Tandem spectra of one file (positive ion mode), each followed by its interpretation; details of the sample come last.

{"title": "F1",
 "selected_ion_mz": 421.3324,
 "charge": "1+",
 "data": [[135.1159,9,"C10H15+"],[143.0878,9],[145.1020,11,"C11H13+"],[149.1337,9,"C11H17+"],[187.1524,10],[215.1820,9],[253.1967,9],[295.1420,14],[367.3068,13],[385.3119,100,"C26H41O2+"],[386.3180,23],[387.3172,7],[403.3214,49,"C26H43O3+"],[404.3221,9]]}
Call: Ion formula C26H45O4+; adduct and structure open. Class: Steroids and steroid derivatives. RT 266 s.

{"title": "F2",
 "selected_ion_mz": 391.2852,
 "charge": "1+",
 "data": [[135.1153,7],[159.1162,6,"C12H15+"],[161.1328,9,"C12H17+"],[199.1485,7,"C15H19+"],[207.1393,10,"C13H19O2+"],[245.1577,7],[247.1724,11],[261.1872,7],[337.2539,12,"C24H33O+"],[355.2651,100,"C24H35O2+"],[356.2661,29],[373.2752,96,"C24H37O3+"],[374.2783,22],[391.2858,11,"C24H39O4+ precursor"]]}
Call: Ion formula C24H39O4+; adduct and structure open. Class: Steroids and steroid derivatives. RT 242 s.

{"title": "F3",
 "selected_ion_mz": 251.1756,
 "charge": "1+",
 "data": [[86.0963,29,"C5H12N+"],[100.0755,3,"C5H10NO+"],[107.0501,11,"C7H7O+"],[136.0633,3],[149.0616,7],[151.0727,3],[157.0596,3],[178.0957,4],[218.0427,3],[228.0095,4],[234.1489,22,"C14H20NO2+"],[235.1506,5],[243.9011,3],[251.1749,100,"C14H23N2O2+ precursor"]]}
Call: Ion C14H23N2O2+, likely [M+H]+ of C14H22N2O2; structure open. RT 55 s.
Ranked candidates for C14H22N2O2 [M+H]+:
NCCCCCNC(=O)CCc1ccc(O)cc1 (in silico): 0.20
none of these: 0.80

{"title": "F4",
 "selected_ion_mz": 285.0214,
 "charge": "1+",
 "data": [[92.0490,15,"C6H6N+"],[108.0439,14,"C6H6NO+"],[156.0112,100,"C6H6NO2S+"],[157.0148,8],[285.0211,47,"C10H10ClN4O2S+ precursor"]]}
Call: Level 3: C10H9ClN4O2S | [M+H]+ | Sulfachloropyridazine or isomer | Nc1ccc(S(=O)(=O)Nc2ccc(Cl)nn2)cc1 Alternative with the same formula: Sulfaclozine (Nc1ccc(S(=O)(=O)Nc2cncc(Cl)n2)cc1). (Benzenoids > Benzene and substituted derivatives). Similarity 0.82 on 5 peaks. RT 151 s.

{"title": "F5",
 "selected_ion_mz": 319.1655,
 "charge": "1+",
 "data": [[124.0717,10],[132.0803,6,"C9H10N+"],[134.0607,12,"C8H8NO+"],[148.0746,59,"C9H10NO+"],[149.0795,13],[166.0868,100,"C9H12NO2+"],[167.0917,13],[176.0712,9,"C10H10NO2+"],[194.0803,72,"C10H12NO3+"],[273.1568,22],[291.1742,15],[301.1562,51,"C17H21N2O3+"],[302.1613,8],[319.1669,38,"C17H23N2O4+ precursor"]]}
Call: Ion C17H23N2O4+, likely [M+H]+ of C17H22N2O4; structure open. RT 198 s.

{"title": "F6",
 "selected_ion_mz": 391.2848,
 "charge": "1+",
 "data": [[147.1167,31,"C11H15+"],[159.1153,9],[169.0982,16],[171.1179,17,"C13H15+"],[173.1288,9],[195.1385,9,"C12H19O2+"],[247.1722,18],[337.2518,23,"C24H33O+"],[355.2653,100,"C24H35O2+"],[356.2675,27],[371.2539,27],[373.2758,60,"C24H37O3+"],[375.2698,10],[389.2653,23]]}
Call: Ion formula C24H39O4+; adduct and structure open. Class: Steroids and steroid derivatives. RT 236 s.

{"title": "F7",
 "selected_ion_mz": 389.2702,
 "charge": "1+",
 "data": [[159.1187,18],[169.1018,11,"C13H13+"],[197.1297,9],[211.1501,10],[221.1342,9],[324.6744,9],[335.2375,10,"C24H31O+"],[353.2502,67,"C24H33O2+"],[354.2513,16],[356.2588,10],[371.1885,10],[371.2557,100,"C24H35O3+"],[372.2678,30],[387.2350,10]]}
Call: Ion formula C24H37O4+; adduct and structure open. RT 218 s.
Ranked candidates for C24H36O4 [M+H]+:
3,12-Diketocholanic acid, CC(CCC(=O)O)C1CCC2C3CCC4CC(=O)CCC4(C)C3CC(=O)C12C: 0.21
3beta-Hydroxy-11-oxo-5beta-chol-8-en-24-oic Acid, CC(CCC(=O)O)C1CCC2C3=C(C(=O)CC21C)C1(C)CCC(O)CC1CC3: 0.04
3,11-Dioxo-5beta-cholan-24-oic Acid, CC(CCC(=O)O)C1CCC2C3CCC4CC(=O)CCC4(C)C3C(=O)CC12C: 0.03
none of these: 0.72

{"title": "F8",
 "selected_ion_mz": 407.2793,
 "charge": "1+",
 "data": [[125.0608,10,"C7H9O2+"],[191.0238,13],[229.1626,18],[245.1530,23,"C16H21O2+"],[247.1733,13],[255.1733,10],[327.2025,10],[330.1387,9],[353.2510,28],[371.2577,63,"C24H35O3+"],[389.2686,100,"C24H37O4+"],[390.2756,21],[405.2527,11],[407.2808,17,"C24H39O5+ precursor"]]}
Call: Ion formula C24H39O5+; adduct and structure open. RT 223 s.
Ranked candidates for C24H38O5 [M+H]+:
7-Ketodeoxycholic acid, CC(CCC(=O)O)C1CCC2C3C(=O)CC4CC(O)CCC4(C)C3CC(O)C12C: 0.07
3alpha,12beta-Dihydroxy-11-oxo-5beta-cholan-24-oic Acid, CC(CCC(=O)O)C1CCC2C3CCC4CC(O)CCC4(C)C3C(=O)C(O)C12C: 0.04
CC1CC(=O)C(C)(CCC(=O)O)C2CCC3(C)C(C(C)CCC(=O)O)CCC3C12: 0.03
none of these: 0.86

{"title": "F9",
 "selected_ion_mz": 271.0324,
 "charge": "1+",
 "data": [[92.0492,13,"C6H6N+ (piece *c1ccc(N)cc1)"],[108.0440,13,"C6H6NO+"],[116.0278,5,"C3H6N3S+"],[156.0114,100,"C6H6NO2S+ (piece *S(=O)(=O)c1ccc(N)cc1)"],[157.0149,9],[271.0324,52,"C9H11N4O2S2+ precursor"]]}
Call: Neutral formula C9H10N4O2S2 ([M+H]+); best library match sulfamethizole, SMILES Cc1nnc(NS(=O)(=O)c2ccc(N)cc2)s1. Compound class: Benzenoids / Benzene and substituted derivatives. RT 132 s.

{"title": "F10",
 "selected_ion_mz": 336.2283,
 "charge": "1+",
 "data": [[100.0762,4,"C5H10NO+"],[107.0485,4,"C7H7O+"],[114.0895,6],[206.1183,97,"C12H16NO2+"],[207.1210,8],[319.2010,7,"C18H27N2O3+"],[336.2289,100,"C18H30N3O3+ precursor"]]}
Call: Ion C18H30N3O3+, likely [M+H]+ of C18H29N3O3; structure open. Class: Phenols. RT 82 s.
Ranked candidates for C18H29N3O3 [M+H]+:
CC(=O)NCCCCNCCCNC(=O)CCc1ccc(O)cc1 (in silico): 0.22
none of these: 0.78

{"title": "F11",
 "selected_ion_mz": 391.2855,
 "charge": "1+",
 "data": [[145.1035,8],[147.1192,13],[159.1153,7],[161.1344,12],[199.1471,8,"C15H19+"],[207.1380,10,"C13H19O2+"],[247.1682,8,"C16H23O2+"],[261.1859,17,"C17H25O2+"],[337.2525,8,"C24H33O+"],[355.2624,62,"C24H35O2+"],[356.2733,14],[373.2729,100,"C24H37O3+"],[374.2803,24],[389.2632,9]]}
Call: Ion formula C24H39O4+; adduct and structure open. Class: Steroids and steroid derivatives. RT 243 s.

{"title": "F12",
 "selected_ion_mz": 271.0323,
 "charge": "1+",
 "data": [[92.0487,9,"C6H6N+ (piece *c1ccc(N)cc1)"],[108.0438,15,"C6H6NO+"],[156.0114,100,"C6H6NO2S+ (piece *S(=O)(=O)c1ccc(N)cc1)"],[157.0149,7],[271.0320,49,"C9H11N4O2S2+ precursor"]]}
Call: Level 2: sulfamethizole | C9H10N4O2S2 | [M+H]+ | Nc1ccc(S(=O)(=O)Nc2nnc(C)s2)cc1 Isomers are not excluded. Compound class: Benzene and substituted derivatives. RT 131 s.

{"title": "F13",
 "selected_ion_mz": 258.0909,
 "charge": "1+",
 "data": [[85.0749,16,"C4H9N2+"],[92.0492,15,"C6H6N+"],[103.0859,26,"C4H11N2O+"],[108.0427,8],[156.0116,100,"C6H6NO2S+"],[157.0148,10],[158.0067,7],[258.0910,90,"C10H16N3O3S+ precursor"]]}
Call: Ion C10H16N3O3S+, likely [M+H]+ of C10H15N3O3S; structure open. Class: Benzene and substituted derivatives. RT 36 s.

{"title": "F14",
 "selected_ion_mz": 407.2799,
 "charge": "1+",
 "data": [[143.0864,7,"C11H11+"],[157.1018,11,"C12H13+"],[159.1210,8],[197.1307,10],[237.1694,6,"C11H25O5+"],[247.1711,5,"C16H23O2+"],[335.2378,11,"C24H31O+"],[353.2478,100,"C24H33O2+"],[354.2507,22],[371.2578,88,"C24H35O3+"],[372.2605,18],[389.2696,88,"C24H37O4+"],[390.2724,16],[407.2798,54,"C24H39O5+ precursor"]]}
Call: Ion formula C24H39O5+; adduct and structure open. Class: Steroids and steroid derivatives. RT 247 s.

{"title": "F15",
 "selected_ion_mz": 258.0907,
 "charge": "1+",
 "data": [[92.0484,8,"C6H6N+"],[103.0859,31,"C4H11N2O+"],[108.0440,13,"C6H6NO+"],[156.0103,93,"C6H6NO2S+"],[157.0211,5],[158.0099,12],[214.0664,15],[258.0909,100,"C10H16N3O3S+ precursor"]]}
Call: Ion C10H16N3O3S+, likely [M+H]+ of C10H15N3O3S; structure open. Class: Benzene and substituted derivatives. RT 34 s.

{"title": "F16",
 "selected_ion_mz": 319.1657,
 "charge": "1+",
 "data": [[148.0753,58,"C9H10NO+"],[149.0810,13],[166.0870,100,"C9H12NO2+"],[176.0715,12,"C10H10NO2+"],[194.0807,78,"C10H12NO3+"],[195.0842,12],[249.1299,11],[257.1711,11],[273.1609,20,"C16H21N2O2+"],[291.1736,11],[301.1529,71,"C17H21N2O3+"],[302.1596,16],[303.1724,8],[319.1682,34,"C17H23N2O4+ precursor"]]}
Call: Ion C17H23N2O4+, likely [M+H]+ of C17H22N2O4; structure open. RT 193 s.

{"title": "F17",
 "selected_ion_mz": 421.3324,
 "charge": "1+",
 "data": [[131.0879,7],[145.1034,9],[149.1316,7,"C11H17+"],[213.1640,9,"C16H21+"],[215.1776,7],[241.1905,6],[255.2094,8],[323.2752,6,"C24H35+"],[367.3008,13,"C26H39O+"],[368.3028,6],[385.3099,100,"C26H41O2+"],[386.3124,19],[403.3183,26,"C26H43O3+"],[404.3293,7]]}
Call: Ion formula C26H45O4+; adduct and structure open. Class: Steroids and steroid derivatives. RT 267 s.

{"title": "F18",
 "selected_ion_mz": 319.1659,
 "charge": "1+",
 "data": [[134.0595,6,"C8H8NO+"],[135.0652,8,"C5H11O4+"],[148.0754,52,"C9H10NO+"],[149.0813,23],[166.0869,100,"C9H12NO2+"],[167.0892,6],[194.0814,71,"C10H12NO3+"],[195.0811,6,"C14H11O+"],[257.1326,7],[273.1602,26,"C16H21N2O2+"],[291.1736,17],[301.1535,53,"C17H21N2O3+"],[302.1535,10],[319.1648,40,"C17H23N2O4+ precursor"]]}
Call: Ion C17H23N2O4+, likely [M+H]+ of C17H22N2O4; structure open. RT 199 s.

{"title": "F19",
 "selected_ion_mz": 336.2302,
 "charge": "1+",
 "data": [[107.0480,4],[121.0589,3],[149.0581,4],[165.0171,2],[184.0228,2],[203.0255,2],[206.1176,49,"C12H16NO2+"],[207.1171,4,"C16H15+"],[208.1311,2],[277.2047,3],[285.9600,2],[319.2008,2,"C18H27N2O3+"],[332.2395,3],[336.2279,100,"C18H30N3O3+ precursor"]]}
Call: Ion C18H30N3O3+, likely [M+H]+ of C18H29N3O3; structure open. Class: Phenols. RT 81 s.
Ranked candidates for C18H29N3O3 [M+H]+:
CC(=O)NCCCCNCCCNC(=O)CCc1ccc(O)cc1 (in silico): 0.22
none of these: 0.78

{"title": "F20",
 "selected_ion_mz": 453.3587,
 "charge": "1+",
 "data": [[143.1082,8],[145.1016,10,"C11H13+"],[213.1642,8,"C16H21+"],[253.1963,18],[281.2268,11],[295.2518,7],[363.3076,11,"C27H39+"],[381.3159,56,"C27H41O+"],[382.3176,14],[399.3235,100,"C27H43O2+"],[400.3296,28],[417.3372,42,"C27H45O3+"],[418.3415,20],[435.3401,9]]}
Call: [M+H]+ of C27H48O5; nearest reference CC(CO)C(O)CCC(C)C1CCC2C3C(O)CC4CC(O)CCC4(C)C3CC(O)C12C, or a close isomer. Alternative with the same formula: 5beta-Bufol (CC(CCCC(C)(O)CO)C1CCC2C3C(O)CC4CC(O)CCC4(C)C3CC(O)C12C). Belongs to Steroids and steroid derivatives. RT 272 s.

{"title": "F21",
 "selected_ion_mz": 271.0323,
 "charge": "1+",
 "data": [[92.0488,11,"C6H6N+ (piece *c1ccc(N)cc1)"],[108.0442,15,"C6H6NO+"],[116.0272,5,"C3H6N3S+"],[156.0112,100,"C6H6NO2S+ (piece *S(=O)(=O)c1ccc(N)cc1)"],[157.0129,8],[271.0319,54,"C9H11N4O2S2+ precursor"]]}
Call: [M+H]+, C9H10N4O2S2, c1cc(S(=O)(=O)Nc2nnc(C)s2)ccc1N, sulfamethizole [level 2]. Belongs to Benzenoids > Benzene and substituted derivatives. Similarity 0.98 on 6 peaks. RT 133 s.

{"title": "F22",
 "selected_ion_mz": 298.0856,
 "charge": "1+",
 "data": [[83.0607,8,"C4H7N2+"],[101.0707,16,"C4H9N2O+"],[108.0551,8,"C5H6N3+"],[120.0842,6],[134.0600,26,"C8H8NO+"],[198.0218,100,"C8H8NO3S+"],[199.0281,10],[215.0538,8],[238.1325,7],[256.0803,14],[259.0069,5],[263.2344,6],[285.1963,6],[298.0870,68,"C12H16N3O4S+ precursor"]]}
Call: Ion C12H16N3O4S+, likely [M+H]+ of C12H15N3O4S; structure open. Class: Benzene and substituted derivatives. RT 102 s.

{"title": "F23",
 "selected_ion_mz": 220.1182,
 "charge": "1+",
 "data": [[90.0539,16,"C3H8NO2+"],[122.0572,100],[140.0690,5],[184.0948,8],[202.1086,11,"C9H16NO4+"],[220.1179,50,"C9H18NO5+ precursor"]]}
Call: Ion formula C9H18NO5+; adduct and structure open. Class: Organooxygen compounds. RT 33 s.

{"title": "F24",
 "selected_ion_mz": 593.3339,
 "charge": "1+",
 "data": [[124.0760,6,"C7H10NO+"],[164.0711,6,"C9H10NO2+"],[180.1027,76,"C10H14NO2+"],[181.1056,10],[303.1711,100,"C17H23N2O3+"],[304.1745,19],[343.1657,26,"C19H23N2O4+"],[344.1727,11],[468.2504,19],[469.2541,7],[591.3193,8],[593.3344,26,"C33H45N4O6+ precursor"]]}
Call: Ion C33H45N4O6+, likely [M+H]+ of C33H44N4O6; structure open. Class: Tetrapyrroles and derivatives. RT 275 s.
Ranked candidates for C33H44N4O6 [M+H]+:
Urobilinogen, CCC1=C(C)C(Cc2[nH]c(Cc3[nH]c(CC4NC(=O)C(C)=C4CC)c(C)c3CCC(=O)O)c(CCC(=O)O)c2C)NC1=O: 0.47
CCC1=C(C)C(Cc2[nH]c(Cc3[nH]c(CC4NC(=O)C(CC)=C4C)c(C)c3CCC(=O)O)c(CCC(=O)O)c2C)NC1=O: 0.14
none of these: 0.39

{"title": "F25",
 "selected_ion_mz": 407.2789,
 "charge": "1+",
 "data": [[147.1138,11],[157.0980,11],[159.1147,14],[191.1062,10,"C12H15O2+"],[200.1494,9],[213.1651,14,"C16H21+"],[307.2358,22],[325.2571,12],[335.2371,11,"C24H31O+"],[353.2491,100,"C24H33O2+"],[354.2527,18],[371.2589,56,"C24H35O3+"],[389.2631,14],[407.2784,24,"C24H39O5+ precursor"]]}
Call: Ion formula C24H39O5+; adduct and structure open. Class: Steroids and steroid derivatives. RT 217 s.

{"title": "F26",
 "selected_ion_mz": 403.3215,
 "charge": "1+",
 "data": [[129.0898,22,"C7H13O2+"],[145.1006,10,"C11H13+"],[171.1183,7],[199.1497,8,"C15H19+"],[215.1789,8,"C16H23+"],[241.1952,9,"C18H25+"],[253.1946,12],[255.2109,7,"C19H27+"],[349.2917,10,"C26H37+"],[367.3001,17,"C26H39O+"],[368.3106,10],[385.3118,100,"C26H41O2+"],[386.3158,26],[403.3233,70,"C26H43O3+ precursor"]]}
Call: Ion formula C26H43O3+; adduct and structure open. Class: Steroids and steroid derivatives. RT 266 s.

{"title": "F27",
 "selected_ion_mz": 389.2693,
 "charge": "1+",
 "data": [[145.1059,14],[158.1046,10],[185.1323,20,"C14H17+"],[246.0445,14],[247.1714,22],[259.1674,10,"C17H23O2+"],[307.2367,10],[325.2532,10,"C23H33O+"],[335.2160,10],[353.2507,59],[354.2549,47],[371.2580,100,"C24H35O3+"],[372.2624,28],[389.2716,68,"C24H37O4+ precursor"]]}
Call: Ion formula C24H37O4+; adduct and structure open. RT 201 s.
Ranked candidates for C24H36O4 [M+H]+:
3,12-Diketocholanic acid, CC(CCC(=O)O)C1CCC2C3CCC4CC(=O)CCC4(C)C3CC(=O)C12C: 0.21
3beta-Hydroxy-11-oxo-5beta-chol-8-en-24-oic Acid, CC(CCC(=O)O)C1CCC2C3=C(C(=O)CC21C)C1(C)CCC(O)CC1CC3: 0.06
3alpha-Hydroxy-15-oxo-5beta-chol-8-en-24-oic Acid, CC(CCC(=O)O)C1CC(=O)C2C3=C(CCC21C)C1(C)CCC(O)CC1CC3: 0.05
none of these: 0.68

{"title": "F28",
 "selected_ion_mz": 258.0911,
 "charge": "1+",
 "data": [[85.0763,9,"C4H9N2+"],[92.0497,6,"C6H6N+"],[103.0857,25,"C4H11N2O+"],[108.0453,7,"C6H6NO+"],[156.0116,95,"C6H6NO2S+"],[189.0034,4],[214.0620,7],[258.0916,100,"C10H16N3O3S+ precursor"]]}
Call: Ion C10H16N3O3S+, likely [M+H]+ of C10H15N3O3S; structure open. Class: Benzene and substituted derivatives. RT 35 s.

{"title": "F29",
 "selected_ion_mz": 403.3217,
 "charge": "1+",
 "data": [[121.0986,12],[145.1059,12],[159.1178,14,"C12H15+"],[171.1189,14],[187.1525,12],[229.1951,11,"C17H25+"],[253.1975,12],[347.1486,12],[357.0377,13],[367.3045,14],[371.2571,12],[385.3097,100,"C26H41O2+"],[386.3170,22],[403.3246,20,"C26H43O3+ precursor"]]}
Call: Ion formula C26H43O3+; adduct and structure open. RT 231 s.
Ranked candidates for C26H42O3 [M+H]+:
CC(CCCC(C)(C)O)C1CCC2C(C=CC3=CC(O)CC(O)C3)=CCCC21C: 0.10
CC(=O)C12CCCCC1CC1C3CC(C)C4(O)CC(O)CCC4(C)C3CCC12C: 0.03
none of these: 0.87

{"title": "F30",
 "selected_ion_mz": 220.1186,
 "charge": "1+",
 "data": [[90.0539,34,"C3H8NO2+"],[91.0569,2],[98.0211,2],[103.0739,2],[116.0351,6,"C4H6NO3+"],[122.0572,15],[124.0753,5,"C7H10NO+"],[132.1041,2],[142.0904,2],[184.0970,11,"C9H14NO3+"],[185.1009,1],[202.1080,23,"C9H16NO4+"],[220.1185,100]]}
Call: Level 3: C9H17NO5 | [M+H]+ | pantothenic acid or isomer | O=C(O)CCNC(=O)C(O)C(C)(C)CO. Class: Organooxygen compounds. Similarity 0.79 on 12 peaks. RT 35 s.

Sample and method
Species: Homo sapiens
MS platform: impact
Preparation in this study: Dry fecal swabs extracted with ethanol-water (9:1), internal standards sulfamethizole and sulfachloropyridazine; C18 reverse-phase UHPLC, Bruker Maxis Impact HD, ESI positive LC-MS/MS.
Material: feces
Method: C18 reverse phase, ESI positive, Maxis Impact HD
Time: day 6
Extract: ethanol-water (9:1)
Clinical group: healthy
Data set: Malawi Legume Study
Keywords: Stool, metabolomics
Repository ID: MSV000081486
